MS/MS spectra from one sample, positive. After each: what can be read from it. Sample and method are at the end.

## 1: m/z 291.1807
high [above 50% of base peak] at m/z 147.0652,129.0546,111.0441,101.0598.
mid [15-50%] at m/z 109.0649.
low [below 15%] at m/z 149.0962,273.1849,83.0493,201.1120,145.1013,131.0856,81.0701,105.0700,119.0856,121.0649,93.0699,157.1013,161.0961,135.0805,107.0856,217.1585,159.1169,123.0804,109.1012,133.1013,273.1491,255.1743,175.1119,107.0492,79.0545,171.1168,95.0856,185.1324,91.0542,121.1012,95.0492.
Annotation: Likely formula C14H26O6 ([M+H]+, ion C14H27O6+). Likely class: Fatty Acyls. RT 388 s.
Peaks:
201.1120 C10H17O4+ (C4H10O2 lost)
161.0961 C11H13O+
157.1013 C12H13+
149.0962 C10H13O+
147.0652 C6H11O4+
145.1013 C11H13+
135.0805 C9H11O+
131.0856 C10H11+
121.0649 C8H9O+
119.0856 C9H11+
111.0441 C6H7O2+
109.0649 C7H9O+
107.0856 C8H11+
105.0700 C8H9+
101.0598 C5H9O2+
93.0699 C7H9+
83.0493 C5H7O+
81.0701 C6H9+
Structure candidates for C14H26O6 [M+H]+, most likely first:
bis(1-hydroxybutyl) hexanedioate, CCCC(O)OC(=O)CCCCC(=O)OC(O)CCC 0.10
something else 0.90

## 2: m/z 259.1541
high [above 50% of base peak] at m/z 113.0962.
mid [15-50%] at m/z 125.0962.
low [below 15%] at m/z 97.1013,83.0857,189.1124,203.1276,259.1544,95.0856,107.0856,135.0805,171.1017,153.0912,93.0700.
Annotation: The ion is C13H23O5+. RT 392 s.
Peaks:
259.1544 C13H23O5+ (precursor)
203.1276 C10H19O4+ (C3H4O lost)
189.1124 C9H17O4+ (C4H6O lost)
125.0962 C8H13O+
113.0962 C7H13O+
107.0856 C8H11+
97.1013 C7H13+
95.0856 C7H11+
83.0857 C6H11+

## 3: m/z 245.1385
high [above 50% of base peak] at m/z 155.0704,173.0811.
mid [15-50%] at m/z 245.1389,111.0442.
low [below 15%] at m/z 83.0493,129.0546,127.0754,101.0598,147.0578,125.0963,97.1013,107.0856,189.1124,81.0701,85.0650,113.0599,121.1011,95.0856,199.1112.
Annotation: The ion is C12H21O5+. RT 391 s.
Peaks:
245.1389 C12H21O5+ (precursor)
173.0811 C8H13O4+ (C4H8O lost)
155.0704 C8H11O3+ (C4H10O2 lost)
127.0754 C7H11O2+
111.0442 C6H7O2+
101.0598 C5H9O2+
83.0493 C5H7O+

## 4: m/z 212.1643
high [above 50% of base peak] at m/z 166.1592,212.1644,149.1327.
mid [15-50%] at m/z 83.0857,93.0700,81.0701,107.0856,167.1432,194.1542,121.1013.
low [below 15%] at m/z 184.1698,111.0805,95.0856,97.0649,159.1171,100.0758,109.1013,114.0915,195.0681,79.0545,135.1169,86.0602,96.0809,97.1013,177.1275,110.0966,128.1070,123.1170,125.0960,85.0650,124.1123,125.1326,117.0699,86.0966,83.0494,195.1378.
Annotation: The ion is C12H22NO2+. RT 401 s.
Peaks:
212.1644 C12H22NO2+ (precursor)
194.1542 C12H20NO+ (H2O lost)
184.1698 C11H22NO+ (CO lost)
177.1275 C12H17O+ (H2O + NH3 lost)
167.1432 C11H19O+ (CH3NO lost)
166.1592 C11H20N+ (CH2O2 lost)
159.1171 C12H15+ (2 H2O + NH3 lost)
149.1327 C11H17+ (CH5NO2 lost)
135.1169 C10H15+ (C2H7NO2 lost)
128.1070 C7H14NO+ (C5H8O lost)
123.1170 C9H15+ (C3H7NO2 lost)
121.1013 C9H13+ (C3H9NO2 lost)
114.0915 C6H12NO+ (C6H10O lost)
111.0805 C7H11O+
110.0966 C7H12N+
109.1013 C8H13+
107.0856 C8H11+
100.0758 C5H10NO+
97.1013 C7H13+
97.0649 C6H9O+
96.0809 C6H10N+
95.0856 C7H11+
93.0700 C7H9+
86.0602 C4H8NO+
83.0857 C6H11+
81.0701 C6H9+
79.0545 C6H7+

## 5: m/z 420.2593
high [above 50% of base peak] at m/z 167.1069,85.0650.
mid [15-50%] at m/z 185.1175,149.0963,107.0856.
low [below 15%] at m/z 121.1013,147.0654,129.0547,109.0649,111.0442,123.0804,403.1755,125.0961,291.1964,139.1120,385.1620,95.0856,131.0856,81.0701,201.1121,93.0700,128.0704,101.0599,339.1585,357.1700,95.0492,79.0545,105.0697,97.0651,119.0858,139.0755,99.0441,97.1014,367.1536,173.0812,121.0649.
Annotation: Likely formula C20H34O8 ([M+NH4]+, ion C20H38NO8+). RT 393 s.
Peaks:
291.1964 C18H27O3+
201.1121 C10H17O4+
185.1175 C10H17O3+
167.1069 C10H15O2+
149.0963 C10H13O+
147.0654 C6H11O4+
139.1120 C9H15O+
131.0856 C10H11+
125.0961 C8H13O+
123.0804 C8H11O+
121.1013 C9H13+
111.0442 C6H7O2+
109.0649 C7H9O+
107.0856 C8H11+
95.0856 C7H11+
93.0700 C7H9+
85.0650 C5H9O+
81.0701 C6H9+

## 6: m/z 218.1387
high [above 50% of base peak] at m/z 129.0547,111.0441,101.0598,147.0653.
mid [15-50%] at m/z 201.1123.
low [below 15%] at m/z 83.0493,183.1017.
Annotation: The ion is C10H20NO4+. RT 404 s.
Peaks:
201.1123 C10H17O4+ (NH3 lost)
183.1017 C10H15O3+ (H2O + NH3 lost)
147.0653 C6H11O4+ (C4H9N lost)
111.0441 C6H7O2+
101.0598 C5H9O2+
83.0493 C5H7O+

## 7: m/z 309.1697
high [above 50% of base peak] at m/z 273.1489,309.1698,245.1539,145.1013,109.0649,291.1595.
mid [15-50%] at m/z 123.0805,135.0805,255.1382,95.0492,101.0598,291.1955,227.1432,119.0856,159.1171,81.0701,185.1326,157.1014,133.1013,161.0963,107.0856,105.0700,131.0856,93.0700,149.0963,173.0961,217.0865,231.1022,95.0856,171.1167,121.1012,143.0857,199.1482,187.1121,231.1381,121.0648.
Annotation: Likely formula C17H24O5 ([M+H]+, ion C17H25O5+). RT 393 s.
Peaks:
309.1698 C17H25O5+ (precursor)
291.1595 C17H23O4+ (H2O lost)
273.1489 C17H21O3+ (2 H2O lost)
255.1382 C17H19O2+ (3 H2O lost)
245.1539 C16H21O2+ (CH2O2 + H2O lost)
231.1381 C15H19O2+ (C2H6O3 lost)
231.1022 C14H15O3+ (C3H10O2 lost)
227.1432 C16H19O+ (CH6O4 lost)
199.1482 C15H19+
187.1121 C13H15O+
185.1326 C14H17+
173.0961 C12H13O+
171.1167 C13H15+
161.0963 C11H13O+
159.1171 C12H15+
157.1014 C12H13+
149.0963 C10H13O+
145.1013 C11H13+
143.0857 C11H11+
135.0805 C9H11O+
133.1013 C10H13+
131.0856 C10H11+
123.0805 C8H11O+
121.1012 C9H13+
121.0648 C8H9O+
119.0856 C9H11+
109.0649 C7H9O+
107.0856 C8H11+
105.0700 C8H9+
101.0598 C5H9O2+
95.0856 C7H11+
95.0492 C6H7O+
93.0700 C7H9+
81.0701 C6H9+

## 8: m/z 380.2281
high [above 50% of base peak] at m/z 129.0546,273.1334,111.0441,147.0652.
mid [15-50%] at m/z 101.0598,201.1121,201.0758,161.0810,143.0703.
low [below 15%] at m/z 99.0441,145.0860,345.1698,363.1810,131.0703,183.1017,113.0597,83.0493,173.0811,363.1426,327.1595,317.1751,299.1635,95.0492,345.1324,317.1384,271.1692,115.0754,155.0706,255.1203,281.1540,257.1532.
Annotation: Likely formula C17H30O8 ([M+NH4]+, ion C17H34NO8+). RT 391 s.
Peaks:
201.1121 C10H17O4+
201.0758 C9H13O5+
183.1017 C10H15O3+
173.0811 C8H13O4+
161.0810 C7H13O4+
147.0652 C6H11O4+
145.0860 C7H13O3+
143.0703 C7H11O3+
131.0703 C6H11O3+
113.0597 C6H9O2+
111.0441 C6H7O2+
101.0598 C5H9O2+
99.0441 C5H7O2+
83.0493 C5H7O+

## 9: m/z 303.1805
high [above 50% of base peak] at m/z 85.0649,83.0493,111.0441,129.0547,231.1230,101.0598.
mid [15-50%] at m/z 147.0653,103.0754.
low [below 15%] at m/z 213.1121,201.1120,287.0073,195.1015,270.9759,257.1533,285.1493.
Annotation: Likely formula C15H26O6 ([M+H]+, ion C15H27O6+). RT 381 s.
Peaks:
231.1230 C11H19O5+ (C4H8O lost)
213.1121 C11H17O4+ (C4H10O2 lost)
201.1120 C10H17O4+
147.0653 C6H11O4+
111.0441 C6H7O2+
103.0754 C5H11O2+
101.0598 C5H9O2+
85.0649 C5H9O+
83.0493 C5H7O+

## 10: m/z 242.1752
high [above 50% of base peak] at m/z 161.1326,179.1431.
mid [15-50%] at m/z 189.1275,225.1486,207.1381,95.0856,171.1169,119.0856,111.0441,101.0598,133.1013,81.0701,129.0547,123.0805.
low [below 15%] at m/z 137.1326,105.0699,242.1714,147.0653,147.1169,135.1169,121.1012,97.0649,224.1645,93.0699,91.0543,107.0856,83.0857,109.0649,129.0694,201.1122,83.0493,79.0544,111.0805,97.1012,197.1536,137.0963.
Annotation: The ion is C13H24NO3+. RT 387 s.
Peaks:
225.1486 C13H21O3+ (NH3 lost)
224.1645 C13H22NO2+ (H2O lost)
207.1381 C13H19O2+ (H2O + NH3 lost)
189.1275 C13H17O+ (2 H2O + NH3 lost)
179.1431 C12H19O+ (CH5NO2 lost)
171.1169 C13H15+ (H9NO3 lost)
161.1326 C12H17+ (CH7NO3 lost)
147.1169 C11H15+ (C2H9NO3 lost)
137.1326 C10H17+
135.1169 C10H15+
133.1013 C10H13+
129.0694 C10H9+
123.0805 C8H11O+
121.1012 C9H13+
119.0856 C9H11+
111.0805 C7H11O+
111.0441 C6H7O2+
109.0649 C7H9O+
107.0856 C8H11+
105.0699 C8H9+
101.0598 C5H9O2+
97.0649 C6H9O+
95.0856 C7H11+
93.0699 C7H9+
91.0543 C7H7+
83.0857 C6H11+
83.0493 C5H7O+
81.0701 C6H9+
79.0544 C6H7+

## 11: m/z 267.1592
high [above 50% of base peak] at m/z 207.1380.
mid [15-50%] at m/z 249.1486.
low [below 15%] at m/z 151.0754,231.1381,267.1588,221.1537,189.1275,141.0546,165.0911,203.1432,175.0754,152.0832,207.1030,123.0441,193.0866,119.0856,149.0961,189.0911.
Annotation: The ion is C15H23O4+. RT 382 s.
Peaks:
267.1588 C15H23O4+ (precursor)
249.1486 C15H21O3+ (H2O lost)
231.1381 C15H19O2+ (2 H2O lost)
221.1537 C14H21O2+ (CH2O2 lost)
207.1380 C13H19O2+ (C2H4O2 lost)
203.1432 C14H19O+ (CH2O2 + H2O lost)
189.1275 C13H17O+ (C2H6O3 lost)
165.0911 C10H13O2+
151.0754 C9H11O2+
141.0546 C7H9O3+

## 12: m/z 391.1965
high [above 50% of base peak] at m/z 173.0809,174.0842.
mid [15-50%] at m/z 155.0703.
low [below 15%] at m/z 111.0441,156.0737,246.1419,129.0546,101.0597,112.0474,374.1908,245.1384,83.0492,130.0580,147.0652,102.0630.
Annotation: Likely formula C18H30O9 ([M+H]+, ion C18H31O9+). RT 390 s.
Peaks:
245.1384 C12H21O5+
173.0809 C8H13O4+
155.0703 C8H11O3+
111.0441 C6H7O2+
101.0597 C5H9O2+
83.0492 C5H7O+

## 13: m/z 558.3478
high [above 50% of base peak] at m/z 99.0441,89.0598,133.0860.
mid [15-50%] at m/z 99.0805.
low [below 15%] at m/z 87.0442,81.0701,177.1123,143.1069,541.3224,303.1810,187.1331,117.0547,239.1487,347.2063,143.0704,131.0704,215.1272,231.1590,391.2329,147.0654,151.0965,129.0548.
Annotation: Likely formula C25H48O12 ([M+NH4]+, ion C25H52NO12+). RT 402 s.
Peaks:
541.3224 C25H49O12+ (NH3 lost)
303.1810 C15H27O6+
239.1487 C10H23O6+
187.1331 C10H19O3+
177.1123 C8H17O4+
143.1069 C8H15O2+
133.0860 C6H13O3+
117.0547 C5H9O3+
99.0805 C6H11O+
99.0441 C5H7O2+
89.0598 C4H9O2+
87.0442 C4H7O2+
81.0701 C6H9+

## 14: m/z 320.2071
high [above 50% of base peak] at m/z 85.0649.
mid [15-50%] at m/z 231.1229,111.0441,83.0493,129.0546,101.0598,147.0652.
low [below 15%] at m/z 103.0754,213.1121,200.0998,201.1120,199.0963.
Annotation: The ion is C15H30NO6+. Likely class: Fatty Acyls. RT 381 s.
Peaks:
231.1229 C11H19O5+ (C4H11NO lost)
147.0652 C6H11O4+
111.0441 C6H7O2+
103.0754 C5H11O2+
101.0598 C5H9O2+
85.0649 C5H9O+
83.0493 C5H7O+

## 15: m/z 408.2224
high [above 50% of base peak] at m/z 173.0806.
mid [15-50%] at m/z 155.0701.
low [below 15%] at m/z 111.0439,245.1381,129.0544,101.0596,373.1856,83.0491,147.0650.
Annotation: Likely formula C18H30O9 ([M+NH4]+, ion C18H34NO9+). RT 388 s.
Peaks:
373.1856 C18H29O8+ (H2O + NH3 lost)
245.1381 C12H21O5+
173.0806 C8H13O4+
155.0701 C8H11O3+
111.0439 C6H7O2+
101.0596 C5H9O2+

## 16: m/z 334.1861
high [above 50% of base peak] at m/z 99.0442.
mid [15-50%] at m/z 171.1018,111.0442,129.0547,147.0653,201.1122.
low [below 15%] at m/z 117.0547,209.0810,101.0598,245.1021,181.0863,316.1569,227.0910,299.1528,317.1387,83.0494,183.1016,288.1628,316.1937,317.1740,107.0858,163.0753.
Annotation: Likely formula C15H24O7 ([M+NH4]+, ion C15H28NO7+). RT 394 s.
Peaks:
245.1021 C11H17O6+ (C4H11NO lost)
201.1122 C10H17O4+
183.1016 C10H15O3+
181.0863 C10H13O3+
171.1018 C9H15O3+
147.0653 C6H11O4+
117.0547 C5H9O3+
111.0442 C6H7O2+
101.0598 C5H9O2+
99.0442 C5H7O2+
83.0494 C5H7O+

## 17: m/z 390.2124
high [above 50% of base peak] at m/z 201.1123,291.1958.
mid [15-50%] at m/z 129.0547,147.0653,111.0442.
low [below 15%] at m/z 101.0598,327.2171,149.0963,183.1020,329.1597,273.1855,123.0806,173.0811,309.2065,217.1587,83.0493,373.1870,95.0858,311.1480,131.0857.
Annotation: Likely formula C18H28O8 ([M+NH4]+, ion C18H32NO8+). RT 398 s.
Peaks:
329.1597 C16H25O7+ (C2H7NO lost)
201.1123 C10H17O4+
183.1020 C10H15O3+
173.0811 C8H13O4+
149.0963 C10H13O+
147.0653 C6H11O4+
123.0806 C8H11O+
111.0442 C6H7O2+
101.0598 C5H9O2+

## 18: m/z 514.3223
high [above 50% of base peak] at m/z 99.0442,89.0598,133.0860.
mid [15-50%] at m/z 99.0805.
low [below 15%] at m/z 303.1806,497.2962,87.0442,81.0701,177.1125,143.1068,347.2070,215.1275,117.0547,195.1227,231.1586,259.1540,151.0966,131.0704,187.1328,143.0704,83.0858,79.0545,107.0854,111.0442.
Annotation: Likely formula C23H44O11 ([M+NH4]+, ion C23H48NO11+). RT 394 s.
Peaks:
497.2962 C23H45O11+ (NH3 lost)
231.1586 C12H23O4+
215.1275 C11H19O4+
195.1227 C8H19O5+
177.1125 C8H17O4+
143.1068 C8H15O2+
133.0860 C6H13O3+
117.0547 C5H9O3+
99.0805 C6H11O+
99.0442 C5H7O2+
89.0598 C4H9O2+
87.0442 C4H7O2+
81.0701 C6H9+

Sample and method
Source given for the study: environmental samples
Mass spectrometer: Q Exactive
Study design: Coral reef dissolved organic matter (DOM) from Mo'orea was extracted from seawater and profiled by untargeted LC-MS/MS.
Method: Q Exactive LC-MS/MS, PPL extract
Material: seawater DOM (PPL extract)
Setting: coral reef, Mo'orea
Project: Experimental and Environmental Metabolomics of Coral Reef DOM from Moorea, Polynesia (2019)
